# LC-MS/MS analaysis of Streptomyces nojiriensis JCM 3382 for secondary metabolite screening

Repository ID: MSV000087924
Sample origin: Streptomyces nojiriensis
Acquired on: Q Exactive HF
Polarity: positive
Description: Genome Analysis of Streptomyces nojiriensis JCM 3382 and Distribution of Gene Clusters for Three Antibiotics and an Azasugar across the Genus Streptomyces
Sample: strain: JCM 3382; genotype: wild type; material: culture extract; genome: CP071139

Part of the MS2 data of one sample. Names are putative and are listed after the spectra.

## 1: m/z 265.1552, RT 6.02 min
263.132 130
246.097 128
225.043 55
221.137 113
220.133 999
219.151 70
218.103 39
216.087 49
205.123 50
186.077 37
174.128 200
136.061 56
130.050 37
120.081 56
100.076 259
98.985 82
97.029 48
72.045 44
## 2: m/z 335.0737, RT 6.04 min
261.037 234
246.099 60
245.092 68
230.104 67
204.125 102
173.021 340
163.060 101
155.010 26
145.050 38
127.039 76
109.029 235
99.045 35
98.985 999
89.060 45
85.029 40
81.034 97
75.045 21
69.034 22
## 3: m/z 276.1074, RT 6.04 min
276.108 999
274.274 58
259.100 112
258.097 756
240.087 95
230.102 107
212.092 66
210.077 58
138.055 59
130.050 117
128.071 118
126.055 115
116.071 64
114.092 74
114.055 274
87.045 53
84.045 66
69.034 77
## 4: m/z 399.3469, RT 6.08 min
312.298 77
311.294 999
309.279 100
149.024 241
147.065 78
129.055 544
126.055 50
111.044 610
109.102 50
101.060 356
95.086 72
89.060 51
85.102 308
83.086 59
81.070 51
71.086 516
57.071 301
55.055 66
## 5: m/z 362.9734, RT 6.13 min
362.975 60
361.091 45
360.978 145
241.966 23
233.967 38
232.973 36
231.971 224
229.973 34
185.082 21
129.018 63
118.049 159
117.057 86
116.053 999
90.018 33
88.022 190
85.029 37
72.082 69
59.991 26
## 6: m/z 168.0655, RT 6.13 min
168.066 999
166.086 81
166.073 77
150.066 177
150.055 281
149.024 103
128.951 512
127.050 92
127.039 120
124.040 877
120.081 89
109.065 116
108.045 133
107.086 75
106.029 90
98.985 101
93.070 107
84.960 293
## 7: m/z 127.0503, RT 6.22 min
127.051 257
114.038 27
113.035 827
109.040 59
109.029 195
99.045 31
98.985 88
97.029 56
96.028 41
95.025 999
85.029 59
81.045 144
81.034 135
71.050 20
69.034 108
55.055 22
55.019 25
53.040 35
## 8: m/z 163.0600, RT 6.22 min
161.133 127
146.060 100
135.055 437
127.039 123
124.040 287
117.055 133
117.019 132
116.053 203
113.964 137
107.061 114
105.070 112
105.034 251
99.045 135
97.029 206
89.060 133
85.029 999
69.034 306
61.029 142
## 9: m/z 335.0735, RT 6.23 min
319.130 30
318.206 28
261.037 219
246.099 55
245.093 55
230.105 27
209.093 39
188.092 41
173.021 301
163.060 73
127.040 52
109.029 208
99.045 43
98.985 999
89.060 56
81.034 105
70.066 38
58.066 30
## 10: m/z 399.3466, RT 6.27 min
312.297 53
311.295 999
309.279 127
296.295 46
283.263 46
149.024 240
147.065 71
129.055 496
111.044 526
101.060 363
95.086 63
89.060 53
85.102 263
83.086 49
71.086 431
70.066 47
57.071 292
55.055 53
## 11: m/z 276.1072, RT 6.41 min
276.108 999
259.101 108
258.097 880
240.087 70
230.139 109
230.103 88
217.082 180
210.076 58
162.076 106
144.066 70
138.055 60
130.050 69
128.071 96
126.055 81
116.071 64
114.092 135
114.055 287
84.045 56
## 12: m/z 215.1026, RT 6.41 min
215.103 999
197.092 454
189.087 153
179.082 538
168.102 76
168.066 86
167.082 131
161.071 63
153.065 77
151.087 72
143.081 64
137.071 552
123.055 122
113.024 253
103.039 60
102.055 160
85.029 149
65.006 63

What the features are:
1 (265.1552): Ion C14H21N2O3+, likely [M+H]+ of C14H20N2O3; structure open. Class: Carboxylic acids and derivatives.
2 (335.0737): Ion C9H20O11P+, likely [M+H]+ of C9H19O11P; structure open. Class: Glycerophospholipids.
Candidates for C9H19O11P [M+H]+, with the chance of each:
  Glycerylphosphoinositol, O=P(O)(OCC(O)CO)OC1C(O)C(O)C(O)C(O)C1O (25%)
  O=P(O)(OCC(O)CO)OC1OC(CO)C(O)C(O)C1O (4%)
  O=P(O)(OC(CO)CO)OC1C(O)C(O)C(O)C(O)C1O (in silico) (3%)
  none of these (68%)
3 (276.1074): Assigned ions: 258.097 C11H16NO6+, 230.102 C10H16NO5+, 130.050 C5H8NO3+, 128.071 C6H10NO2+, 126.055 C6H8NO2+, 114.055 C5H8NO2+. Ion C11H18NO7+, likely [M+H]+ of C11H17NO7; structure open. (p = 0.79)
4 (399.3469): Ion C24H47O4+, likely [M+H]+ of C24H46O4; structure open. Class: Fatty Acyls.
Candidates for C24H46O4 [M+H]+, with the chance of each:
  bis(7-methyloctyl) hexanedioate, CC(C)CCCCCCOC(=O)CCCCC(=O)OCCCCCCC(C)C (7%)
  dinonyl hexanedioate, CCCCCCCCCOC(=O)CCCCC(=O)OCCCCCCCCC (5%)
  6-octadecoxy-6-oxohexanoic acid, CCCCCCCCCCCCCCCCCCOC(=O)CCCCC(=O)O (3%)
  none of these (85%)
5 (362.9734): Unassigned.
6 (168.0655): Composition C8H10NO3+; not identified further.
7 (127.0503): Ion C5H7N2O2+, likely [M+H]+ of C5H6N2O2; structure open. (p = 0.99)
8 (163.0600): Composition C6H11O5+; not identified further. (p = 1.00)
9 (335.0735): Fragments: 261.037 C6H14O9P+, 173.021 C3H10O6P+, 98.985 H4O4P+. Ion C9H20O11P+, likely [M+H]+ of C9H19O11P; structure open. (p = 0.96).
Candidates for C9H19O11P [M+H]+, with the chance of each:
  Glycerylphosphoinositol, O=P(O)(OCC(O)CO)OC1C(O)C(O)C(O)C(O)C1O (24%)
  O=P(O)(OCC(O)CO)OC1OC(CO)C(O)C(O)C1O (4%)
  O=P(O)(OC(CO)CO)OC1C(O)C(O)C(O)C(O)C1O (in silico) (3%)
  none of these (69%)
10 (399.3466): Ion C24H47O4+, likely [M+H]+ of C24H46O4; structure open. Class: Fatty Acyls.
Candidates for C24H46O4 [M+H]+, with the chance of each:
  6-(16-methylheptadecoxy)-6-oxohexanoic acid, CC(C)CCCCCCCCCCCCCCCOC(=O)CCCCC(=O)O (5%)
  bis(7-methyloctyl) hexanedioate, CC(C)CCCCCCOC(=O)CCCCC(=O)OCCCCCCC(C)C (4%)
  6-octadecoxy-6-oxohexanoic acid, CCCCCCCCCCCCCCCCCCOC(=O)CCCCC(=O)O (4%)
  none of these (87%)
11 (276.1072): Ion C11H18NO7+, likely [M+H]+ of C11H17NO7; structure open.
12 (215.1026): Ion C9H15N2O4+, likely [M+H]+ of C9H14N2O4; structure open.
